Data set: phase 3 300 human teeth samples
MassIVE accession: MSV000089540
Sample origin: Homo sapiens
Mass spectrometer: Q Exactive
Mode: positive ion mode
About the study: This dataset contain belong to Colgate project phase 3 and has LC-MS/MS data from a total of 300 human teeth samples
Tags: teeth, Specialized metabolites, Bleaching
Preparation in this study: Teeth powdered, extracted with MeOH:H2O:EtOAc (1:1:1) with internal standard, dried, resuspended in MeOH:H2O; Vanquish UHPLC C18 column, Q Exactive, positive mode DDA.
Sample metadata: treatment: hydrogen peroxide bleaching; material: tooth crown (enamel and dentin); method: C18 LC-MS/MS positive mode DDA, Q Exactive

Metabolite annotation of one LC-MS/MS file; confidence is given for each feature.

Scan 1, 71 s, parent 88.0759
53.0391	6	C4H5+ (loss of H2O + NH3)
70.0655	100	C4H8N+ (loss of H2O)
71.0494	14	C4H7O+ (loss of NH3)
88.0759	85	precursor
Call: Likely formula C4H9NO ([M+H]+, ion C4H10NO+). Estimated probability 0.95.
Chance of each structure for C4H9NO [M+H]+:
- 3-iminobutan-2-ol, CC(=N)C(C)O (12%)
- 4-iminobutan-2-ol, CC(O)CC=N (8%)
- 4-iminobutan-1-ol, N=CCCCO (5%)
- other (75%)

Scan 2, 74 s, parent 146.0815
53.0392	9	C4H5+ (loss of C2H7NO3)
70.0655	100	C4H8N+ (loss of C2H4O3)
85.0650	21	C5H9O+ (loss of CH3NO2)
87.0680	6
102.0916	44	C5H12NO+ (loss of CO2)
114.0553	46	C5H8NO2+ (loss of CH4O)
Call: Likely formula C6H11NO3 ([M+H]+, ion C6H12NO3+). Estimated probability 0.90.

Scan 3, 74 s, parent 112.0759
55.0183	1	C3H3O+ (loss of C3H7N)
67.0546	10	C5H7+ (loss of CH3NO)
69.0338	5	C4H5O+ (loss of C2H5N)
69.0703	32	C5H9+ (loss of HNCO)
70.0656	11	C4H8N+ (loss of C2H2O)
83.0367	2
84.0447	3	C4H6NO+ (loss of C2H4)
84.0809	6	C5H10N+ (loss of CO)
94.0655	1	C6H8N+ (loss of H2O)
95.0493	15	C6H7O+ (loss of NH3)
112.0759	100	precursor
Call: The ion is C6H10NO+. Estimated probability 1.00.

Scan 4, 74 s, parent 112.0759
55.0548	6	C4H7+ (loss of C2H3NO)
58.0294	8	C2H4NO+ (loss of C4H6)
69.0703	5	C5H9+ (loss of HNCO)
70.0655	100	C4H8N+ (loss of C2H2O)
72.0811	7
72.9375	19
83.0494	51	C5H7O+ (loss of CH3N)
96.0807	12
Call: The ion is C6H10NO+. Estimated probability 1.00.
Chance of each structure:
- 3-methyl-N-methylidenebut-2-enamide, C=NC(=O)C=C(C)C as [M+H]+ (6%)
- N-(hydroxymethyl)-3-methylbut-2-enamide, CC(C)=CC(=O)NCO as [M+H-H2O]+ (4%)
- other (90%)

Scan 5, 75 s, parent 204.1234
81.0701	10	C6H9+ (loss of C3H9NO4)
99.0807	5	C6H11O+ (loss of C3H7NO3)
109.0651	100	C7H9O+ (loss of C2H9NO3)
111.0442	8	C6H7O2+ (loss of C3H11NO2)
123.0807	29	C8H11O+ (loss of CH7NO3)
127.0757	11	C7H11O2+ (loss of C2H7NO2)
141.0915	16	C8H13O2+ (loss of CH5NO2)
151.0758	4	C9H11O2+ (loss of 2 H2O + NH3)
159.0912	4
169.0862	79	C9H13O3+ (loss of H2O + NH3)
170.0892	4
Call: The ion is C9H18NO4+. Likely class: Lactones. Estimated probability 1.00.

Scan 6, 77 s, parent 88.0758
53.0393	8	C4H5+ (loss of H2O + NH3)
56.9652	5
70.0655	100	C4H8N+ (loss of H2O)
71.0495	14	C4H7O+ (loss of NH3)
88.0758	78	precursor
Call: Likely formula C4H9NO ([M+H]+, ion C4H10NO+). Estimated probability 0.95.
Chance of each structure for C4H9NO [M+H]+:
- 3-iminobutan-2-ol, CC(=N)C(C)O (12%)
- 4-iminobutan-2-ol, CC(O)CC=N (8%)
- 4-iminobutan-1-ol, N=CCCCO (5%)
- other (75%)

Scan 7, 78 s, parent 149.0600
73.0651	4
105.0337	67	C7H5O+ (loss of C2H4O)
105.0698	3	C8H9+ (loss of CO2)
149.0602	100	precursor
Call: Likely formula C9H8O2 ([M+H]+, ion C9H9O2+). Estimated probability 0.98.
Chance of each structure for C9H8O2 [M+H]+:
- Cinnamic acid, O=C(O)C=Cc1ccccc1 (32%)
- Vinyl benzoate, C=COC(=O)c1ccccc1 (7%)
- other (61%)

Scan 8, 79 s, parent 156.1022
69.0702	6	C5H9+ (loss of C3H5NO2)
70.0655	5	C4H8N+ (loss of C4H6O2)
84.0445	7	C4H6NO+ (loss of C4H8O)
86.0966	100	C5H12N+ (loss of C3H2O2)
95.0855	18	C7H11+ (loss of CH3NO2)
97.0652	15	C6H9O+ (loss of C2H5NO)
99.0443	7	C5H7O2+ (loss of C3H7N)
111.0805	6	C7H11O+ (loss of CH3NO)
113.1077	5
128.1073	28	C7H14NO+ (loss of CO)
138.0012	7
138.0917	30	C8H12NO+ (loss of H2O)
139.0758	5	C8H11O2+ (loss of NH3)
156.1022	77	precursor
Call: The ion is C8H14NO2+. Estimated probability 1.00.
